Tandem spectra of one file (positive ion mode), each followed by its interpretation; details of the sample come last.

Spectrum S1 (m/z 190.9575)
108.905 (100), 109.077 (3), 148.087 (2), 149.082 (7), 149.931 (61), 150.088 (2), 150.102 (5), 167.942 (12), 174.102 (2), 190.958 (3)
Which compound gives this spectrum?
Unassigned. It comes off at 12.8 min.

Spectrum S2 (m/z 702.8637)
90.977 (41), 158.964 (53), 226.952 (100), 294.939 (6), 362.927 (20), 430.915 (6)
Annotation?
Not annotated. It comes off at 13.4 min.

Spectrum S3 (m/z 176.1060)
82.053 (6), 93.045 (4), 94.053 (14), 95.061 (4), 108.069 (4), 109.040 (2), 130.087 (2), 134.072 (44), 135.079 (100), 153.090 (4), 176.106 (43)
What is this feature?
No confident match or formula. It comes off at 13.4 min.

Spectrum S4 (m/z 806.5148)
86.097 (4, C5H12N+), 184.074 (14), 203.053 (8, C6H12NaO6+), 262.923 (10), 265.008 (8), 283.019 (78), 312.289 (5), 330.819 (4), 330.911 (5), 334.272 (38, C19H37NNaO2+), 524.501 (8), 546.486 (100, C33H65NNaO3+), 564.496 (16, C33H67NNaO4+), 806.518 (66, C39H78NNaO12P+ (precursor))
What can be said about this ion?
C39H78NNaO12P+; most likely C39H78NO12P as [M+Na]+. No structure assigned. Confidence 0.94. It comes off at 13.8 min.

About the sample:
Source: Mus musculus
Acquired on: Q Exactive
Preparation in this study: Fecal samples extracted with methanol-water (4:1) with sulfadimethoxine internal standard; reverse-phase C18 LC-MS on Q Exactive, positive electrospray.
Extract: methanol-water (4:1)
Method: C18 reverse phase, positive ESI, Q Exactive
Health: healthy
Material: feces
Title: Mouse dietary study - iron supplementation and depletion
MassIVE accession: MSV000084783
